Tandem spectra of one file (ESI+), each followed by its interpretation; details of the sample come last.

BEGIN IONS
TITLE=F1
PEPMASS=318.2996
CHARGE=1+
56.0502 3 C3H6N+
57.0706 3 C4H9+
58.0657 4 C3H8N+
59.0497 3 C3H7O+
69.9365 2
74.0606 6 C3H8NO+
75.8826 3
75.9675 3
77.0219 3
78.0488 2
88.0761 10 C4H10NO+
90.9770 6
95.0860 5 C7H11+
97.1013 3 C7H13+
109.1014 4 C8H13+
113.0600 3 C6H9O2+
120.0134 3
122.0814 3 C4H12NO3+
184.9978 3
200.9606 3
202.9752 3
270.2787 28 C17H36NO+ (loss of CH4O2)
271.2811 5
278.2073 3
318.2996 100 precursor
END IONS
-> The ion is C18H40NO3+. (p = 0.94). RT = 286 s

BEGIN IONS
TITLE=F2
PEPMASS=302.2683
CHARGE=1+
55.0550 35 C4H7+
57.0706 83 C4H9+
67.0549 62 C5H7+
69.0704 89 C5H9+
71.0862 32 C5H11+
81.0704 88 C6H9+
83.0859 84 C6H11+
90.9770 35
93.0703 21 C7H9+
95.0859 87 C7H11+
97.1015 69 C7H13+
99.0443 28 C5H7O2+
107.0858 34 C8H11+
109.1014 100 C8H13+
111.0808 21 C7H11O+
111.1170 39 C8H15+
113.0599 65 C6H9O2+
119.0855 22 C9H11+
121.1012 75 C9H13+
123.0807 28 C8H11O+
123.1168 34 C9H15+
125.0961 28 C8H13O+
127.1118 30 C8H15O+
133.1011 41 C10H13+
135.1167 42 C10H15+
141.0909 21 C8H13O2+
141.1271 37 C9H17O+
147.1168 49 C11H15+
149.1325 25 C11H17+
161.1323 36 C12H17+
231.2104 69 C17H27+ (loss of H9NO3)
240.2318 27 C15H30NO+ (loss of C2H6O2)
249.2206 77
266.2473 46 C17H32NO+ (loss of 2 H2O)
267.1953 29
285.2415 37
END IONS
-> The ion is C17H36NO3+. (p = 0.98). RT = 258 s

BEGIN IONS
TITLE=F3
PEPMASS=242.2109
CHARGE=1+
55.0550 28 C4H7+
57.0706 8 C4H9+
67.0548 36 C5H7+
69.0705 50 C5H9+
79.0547 10 C6H7+
81.0703 63 C6H9+
83.0860 55 C6H11+
85.0653 7 C5H9O+
91.0546 7 C7H7+
93.0702 14 C7H9+
95.0859 100 C7H11+
96.0892 9
97.1015 76 C7H13+
107.0858 18 C8H11+
107.9671 15
109.1014 66 C8H13+
111.0806 11 C7H11O+
111.1170 15 C8H15+
119.0857 19 C9H11+
121.1013 24 C9H13+
123.1168 41 C9H15+
125.0960 22 C8H13O+
133.1010 31 C10H13+
137.0960 13
147.1167 26 C11H15+ (loss of C3H13NO2)
151.1117 12
159.9689 8
165.1638 11 C12H21+ (loss of C2H7NO2)
179.1792 8 C13H23+ (loss of CH5NO2)
189.1635 86 C14H21+ (loss of 2 H2O + NH3)
190.1668 13
207.1742 38 C14H23O+ (loss of H2O + NH3)
225.1845 10 C14H25O2+ (loss of NH3)
226.0807 96
227.0837 8
242.2112 27 precursor
END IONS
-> The ion is C14H28NO2+. (p = 0.99). RT = 266 s

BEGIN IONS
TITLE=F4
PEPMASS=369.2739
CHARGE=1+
62.0713 5
64.9754 6
74.0970 7 C4H12N+
80.9484 8
90.9770 7
96.9221 7
109.1013 14 C8H13+
123.0418 9
123.0806 9 C8H11O+
137.0959 8 C9H13O+
153.1385 8 C9H17N2+
154.1224 100 C9H16NO+
155.1258 21
171.1490 77 C9H19N2O+
172.1327 8 C9H18NO2+
198.1484 9 C11H20NO2+
198.1735 5
297.2500 5
308.2201 6
320.3029 7
333.2536 16 C20H33N2O2+ (loss of 2 H2O)
334.2381 7 C20H32NO3+ (loss of H2O + NH3)
351.2641 12 C20H35N2O3+ (loss of H2O)
369.2737 7 precursor
END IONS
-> C20H37N2O4+; most likely C20H36N2O4 as [M+H]+. No structure assigned. (p = 0.85). RT = 213 s.
Structure candidates for C20H36N2O4 [M+H]+, most likely first: 0.21 NCC1(CC(=O)OCCOC(=O)CC2(CN)CCCCC2)CCCCC1; 0.04 NC(=O)CC1(CNC(=O)CCCCCCCCCC(=O)O)CCCCC1 (in silico); 0.75 other

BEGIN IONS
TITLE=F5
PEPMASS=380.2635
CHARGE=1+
55.0549 4 C4H7+
78.0630 4
81.0704 14 C6H9+
83.0860 4 C6H11+
85.0568 5
91.8875 8
95.0494 5 C6H7O+
95.0861 5 C7H11+
97.0651 11 C6H9O+
99.0807 6 C6H11O+
99.9476 4
105.0703 4 C8H9+
107.0861 4 C8H11+
109.0650 10 C7H9O+
121.0649 7 C8H9O+
121.1014 8 C9H13+
123.0804 29 C8H11O+
125.0961 5 C8H13O+
127.0753 13 C7H11O2+
131.0858 5 C10H11+
149.0961 15 C10H13O+
161.0958 6 C11H13O+
163.1112 6 C11H15O+
177.1267 6 C12H17O+
189.1122 6 C9H17O4+
201.1021 4
204.8087 4
217.1581 5 C15H21O+
219.1378 5
223.1323 9
237.1484 6
241.1434 6
273.1843 12
291.1949 100 C18H27O3+ (loss of H11NO4)
292.1985 26
309.2057 9 C18H29O4+ (loss of H9NO3)
END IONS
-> C18H38NO7+; most likely C18H34O7 as [M+NH4]+. No structure assigned. (p = 0.91). RT = 186 s

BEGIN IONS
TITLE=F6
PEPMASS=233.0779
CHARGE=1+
62.9824 7
91.8874 7
96.9221 15
97.0651 25 C6H9O+
99.0443 19 C5H7O2+
99.0808 8 C6H11O+
101.0599 12 C5H9O2+
137.0964 7 C9H13O+ (loss of C2HNaO3)
170.1172 9
186.1850 20
215.1267 9
233.0781 100 precursor
END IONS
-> C11H14NaO4+; most likely C11H14O4 as [M+Na]+. No structure assigned. Class: Benzene and substituted derivatives. This ion alone may not settle the call. (p = 0.93). RT = 189 s

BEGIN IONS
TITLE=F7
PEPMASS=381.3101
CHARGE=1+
74.0971 4 C4H12N+
90.9771 3
91.8870 2
91.8894 2
95.0859 2
97.1021 2
154.1225 8 C9H16NO+
171.1490 8 C9H19N2O+
182.1538 8 C11H20NO+
193.8659 2
199.1807 3
209.2010 2
210.1850 100 C13H24NO+
211.1885 14
227.2115 24 C13H27N2O+
228.2150 4
314.7467 3
316.7319 2
364.2845 3
381.3110 5 precursor
END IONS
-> C22H41N2O3+; most likely C22H40N2O3 as [M+H]+. No structure assigned. (p = 0.74). RT = 248 s

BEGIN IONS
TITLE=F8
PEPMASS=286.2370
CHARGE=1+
57.0706 9 C4H9+
67.0549 29 C5H7+
69.0705 13 C5H9+
71.0861 85 C5H11+
81.0704 30 C6H9+
83.0861 14 C6H11+
93.0702 15 C7H9+
95.0858 29 C7H11+
97.1016 14 C7H13+
99.0807 48 C6H11O+
107.0857 19 C8H11+
109.1013 49 C8H13+
119.0855 16 C9H11+
121.1011 11 C9H13+
123.1168 31 C9H15+
125.0961 26 C8H13O+
133.1011 11 C10H13+
135.0802 10 C9H11O+
135.1166 33 C10H15+
137.0961 11 C9H13O+
141.0908 21 C8H13O2+
153.0907 10 C9H13O2+
153.1272 25 C10H17O+
155.1064 34 C9H15O2+
169.1221 11 C10H17O2+
170.1172 13 C9H16NO2+
170.1536 18 C10H20NO+
172.1329 74 C9H18NO2+
173.1170 30 C9H17O3+
186.1484 16 C10H20NO2+
187.1324 24 C10H19O3+ (loss of C6H13N)
233.1898 17 C16H25O+ (loss of 2 H2O + NH3)
251.2001 100 C16H27O2+ (loss of H2O + NH3)
252.2036 19
268.2266 52 C16H30NO2+ (loss of H2O)
269.2301 14
END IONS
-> The ion is C16H32NO3+. (p = 0.99). RT = 242 s

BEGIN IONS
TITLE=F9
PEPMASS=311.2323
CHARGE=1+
59.0498 5 C3H7O+
69.9864 5
74.0969 7 C4H12N+
76.0996 5
95.0858 23 C7H11+
123.0804 6 C8H11O+
140.1068 63 C8H14NO+
141.1103 8
154.1224 100 C9H16NO+
155.1257 14
156.9750 6
157.1334 76 C8H17N2O+
158.1368 9
171.1489 57 C9H19N2O+
172.1519 8
311.2320 11 precursor
END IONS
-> The ion is C17H31N2O3+. Class: Carboxylic acids and derivatives. (p = 0.94). RT = 182 s

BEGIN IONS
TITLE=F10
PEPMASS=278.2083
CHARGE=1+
67.0549 58 C5H7+
69.0705 22 C5H9+
79.0547 15 C6H7+
80.9483 78
81.0704 100 C6H9+
83.0860 13 C6H11+
90.9770 24
91.0547 10 C7H7+
93.0702 34 C7H9+
95.0859 86 C7H11+
96.0892 10
97.0650 11 C6H9O+
97.1016 15 C7H13+
107.0857 24 C8H11+
109.1013 57 C8H13+
119.0856 15 C9H11+
121.1013 46 C9H13+
123.1168 23 C9H15+
133.1012 17 C10H13+
135.1168 42 C10H15+
137.1324 16 C10H17+
145.1010 20 C11H13+
147.1165 12 C11H15+
149.1324 27 C11H17+
151.1117 10 C10H15O+
159.1166 21 C12H15+
161.1322 21 C12H17+
163.1480 26 C12H19+
177.1637 21 C13H21+
187.1486 9 C14H19+ (loss of CH10NNaO2)
219.0566 34
233.2262 9
243.2107 37
261.2210 53
262.2246 13
278.2083 77 precursor
END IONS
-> The ion is C15H29NNaO2+. This ion alone may not settle the call. (p = 0.98). RT = 290 s

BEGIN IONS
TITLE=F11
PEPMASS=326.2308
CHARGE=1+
56.0502 4 C3H6N+
67.0549 10 C5H7+
69.0706 4
80.9486 4
81.0704 7 C6H9+
91.0546 4 C7H7+
93.0703 6 C7H9+
95.0860 8 C7H11+
107.0857 5 C8H11+
109.0649 5 C7H9O+
109.1013 19 C8H13+
111.0805 4 C7H11O+
113.0599 5 C6H9O2+
119.0855 6 C9H11+
121.1011 7 C9H13+
123.0416 9
123.0803 11 C8H11O+
133.1013 5 C10H13+
137.0572 7
137.0958 8 C9H13O+
145.1010 4 C11H13+
154.1224 100 C9H16NO+
155.1066 5 C9H15O2+
155.1258 10
163.1118 5 C11H15O+
171.1488 5
172.1330 58 C9H18NO2+
173.1170 6 C9H17O3+
173.1363 5
275.2001 11
291.1953 5 C18H27O3+ (loss of H2O + NH3)
292.1981 4
292.2270 5
308.2218 5 C18H30NO3+ (loss of H2O)
310.2371 4
326.2304 35 precursor
END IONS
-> The ion is C18H32NO4+. (p = 1.00). RT = 215 s

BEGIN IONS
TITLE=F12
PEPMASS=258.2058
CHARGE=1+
55.0549 3
57.0706 4
67.0549 4 C5H7+
69.0705 8 C5H9+
71.0861 5 C5H11+
79.0547 4
81.0703 7 C6H9+
83.0860 8 C6H11+
93.0702 5 C7H9+
95.0858 18 C7H11+
97.0651 4 C6H9O+
97.1015 7 C7H13+
100.0761 2
107.0858 6 C8H11+
109.1014 6 C8H13+
111.1170 2
121.1013 14 C9H13+
123.1168 6 C9H15+
124.1121 4 C8H14N+
135.1167 8 C10H15+
138.1277 5 C9H16N+
147.1164 2
177.1637 10 C13H21+ (loss of CH7NO3)
178.1670 2
194.1901 29 C13H24N+ (loss of CH2O2 + H2O)
195.1740 5 C13H23O+ (loss of CH5NO2)
195.1936 4
204.1743 4 C14H22N+ (loss of 3 H2O)
205.1586 3
212.2008 7 C13H26NO+ (loss of CH2O2)
222.1849 14 C14H24NO+ (loss of 2 H2O)
223.1692 3
223.1883 3
228.1951 3
240.1953 100 C14H26NO2+ (loss of H2O)
241.1989 14
END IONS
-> C14H28NO3+; most likely C14H27NO3 as [M+H]+. No structure assigned. Class: Fatty Acyls. (p = 0.98). RT = 244 s.
Structure candidates for C14H27NO3 [M+H]+, most likely first: 0.16 14-amino-14-oxotetradecanoic acid, NC(=O)CCCCCCCCCCCCC(=O)O (in silico); 0.84 other

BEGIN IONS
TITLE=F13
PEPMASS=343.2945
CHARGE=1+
57.0706 4 C4H9+
67.0547 3 C5H7+
71.0861 3 C5H11+
74.0971 4
80.9484 8
81.0704 4
83.0859 3
90.9771 10
95.0860 6 C7H11+
99.0809 4
105.0336 3
108.1130 3
109.0651 11
109.1014 4 C8H13+
119.0858 3
123.0802 4
125.0962 4
135.0804 3
141.0908 3
161.1324 3
163.0752 4
240.2319 100 C15H30NO+
241.2353 17
273.1833 3
291.1948 9
309.1704 3
END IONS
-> C19H39N2O3, [M]+: Lauramidopropyl betaine or an isomer (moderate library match). CCCCCCCCCCCC(=O)NCCC[N+](C)(C)CC(=O)O Chain isomers are possible. Class: Organic acids and derivatives / Carboxylic acids and derivatives. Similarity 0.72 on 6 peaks. RT = 254 s

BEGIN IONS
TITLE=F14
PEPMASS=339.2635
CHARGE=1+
50.0478 2
67.0549 4
80.0759 2
80.9482 3
87.1007 3
90.9770 16
93.0701 3
109.1015 5 C8H13+
111.1168 3
133.1007 3
140.0681 18
154.1224 63 C9H16NO+
155.1257 9
168.1381 100 C10H18NO+
169.1413 11
171.1490 39 C9H19N2O+
172.1524 3
182.1540 6 C11H20NO+
185.1645 47 C10H21N2O+
186.1679 4
216.0009 3
252.8023 3
322.2360 5
339.2640 13 precursor
END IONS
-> The ion is C19H35N2O3+. (p = 0.94). RT = 209 s

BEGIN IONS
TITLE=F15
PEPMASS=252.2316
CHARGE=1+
55.0550 27 C4H7+
57.0706 37 C4H9+
67.0549 38 C5H7+
69.0705 48 C5H9+
71.0861 25 C5H11+
81.0704 88 C6H9+
83.0860 40 C6H11+
93.0703 20 C7H9+
95.0859 100 C7H11+
97.0650 11 C6H9O+
97.1015 30 C7H13+
100.0761 15 C5H10NO+
105.0701 10 C8H9+
107.0858 18 C8H11+
109.1013 60 C8H13+
111.1170 12 C8H15+
114.0915 16 C6H12NO+
119.0856 20 C9H11+
121.1012 29 C9H13+
123.0803 11 C8H11O+
123.1169 27 C9H15+
133.1011 36 C10H13+
135.1167 25 C10H15+
137.0959 10 C9H13O+
137.1323 22 C10H17+
147.1166 23
149.1321 11 C11H17+
151.1480 19 C11H19+
161.1322 20
175.1480 9 C13H19+ (loss of C3H11NO)
193.1948 11 C14H25+ (loss of C2H5NO)
197.1169 17
217.1947 64 C16H25+ (loss of H2O + NH3)
235.2051 35 C16H27O+ (loss of NH3)
236.2089 9
252.2318 29 precursor
END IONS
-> The ion is C16H30NO+. Class: Fatty Acyls. (p = 1.00). RT = 280 s

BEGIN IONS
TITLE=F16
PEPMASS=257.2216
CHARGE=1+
55.0551 7 C4H7+
67.0549 30 C5H7+
69.0705 7 C5H9+
79.0545 7 C6H7+
81.0704 34 C6H9+
83.0860 11 C6H11+
85.0652 12 C5H9O+
91.8884 8
93.0701 32 C7H9+
95.0859 22 C7H11+
97.0650 10 C6H9O+
99.0806 8 C6H11O+
105.0700 8 C8H9+
107.0858 13 C8H11+
109.0649 9 C7H9O+
111.0807 9 C7H11O+
113.0599 8 C6H9O2+
115.9581 7
117.0699 11 C9H9+
121.0650 7 C8H9O+
121.1013 23 C9H13+
125.0959 6 C8H13O+
133.1011 19 C10H13+
135.1166 18 C10H15+
144.8594 8
149.1322 65 C11H17+
150.1357 11
159.1167 40
159.8183 7
177.1270 34
194.9397 8
195.1376 78
196.1406 14
212.1642 100 C12H22NO2+ (loss of C2H7N)
213.1478 8
223.1332 8
END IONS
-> The ion is C14H29N2O2+. This ion alone may not settle the call. (p = 0.94). RT = 211 s

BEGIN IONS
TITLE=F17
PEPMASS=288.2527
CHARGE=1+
55.0550 26 C4H7+
57.0706 68 C4H9+
67.0549 39 C5H7+
69.0705 86 C5H9+
81.0704 84 C6H9+
83.0860 68 C6H11+
85.1017 26 C6H13+
90.9771 70
95.0859 100 C7H11+
97.1015 60 C7H13+
105.0701 15 C8H9+
107.0857 29 C8H11+
109.1014 65 C8H13+
111.0805 15 C7H11O+
111.1170 31 C8H15+
113.0963 22 C7H13O+
119.0856 24 C9H11+
121.1012 32 C9H13+
123.1169 36 C9H15+
127.1118 27 C8H15O+
133.1011 43 C10H13+
135.1167 30 C10H15+
137.0962 17 C9H13O+
137.1324 30 C10H17+
147.1166 34 C11H15+
151.1117 20 C10H15O+
151.1480 30 C11H19+
161.1322 33
217.1948 89 C16H25+ (loss of H9NO3)
218.1981 22
220.9342 24
235.2053 87 C16H27O+ (loss of 2 H2O + NH3)
252.2317 46 C16H30NO+ (loss of 2 H2O)
253.2157 17 C16H29O2+ (loss of H2O + NH3)
270.2425 33 C16H32NO2+ (loss of H2O)
271.2264 28 C16H31O3+ (loss of NH3)
END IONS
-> The ion is C16H34NO3+. (p = 0.99). RT = 240 s

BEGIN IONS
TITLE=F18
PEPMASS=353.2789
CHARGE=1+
56.0503 3
67.0549 4 C5H7+
80.9483 6
81.0704 5 C6H9+
83.0860 2
90.9770 8
95.0859 3
109.1015 10 C8H13+
137.0959 2
146.1557 2
154.1224 61 C9H16NO+
155.1259 6
159.1309 2
171.1490 43 C9H19N2O+
172.1521 5
182.1538 100 C11H20NO+
183.1570 11
194.1149 4
199.1803 33 C11H23N2O+
200.1837 5
335.2682 4
336.2530 5 C20H34NO3+ (loss of NH3)
353.2795 12 precursor
END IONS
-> The ion is C20H37N2O3+. (p = 0.98). RT = 223 s

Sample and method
Instrument: Q Exactive
Study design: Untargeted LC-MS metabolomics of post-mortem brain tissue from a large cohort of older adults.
Run type: blank
Dataset: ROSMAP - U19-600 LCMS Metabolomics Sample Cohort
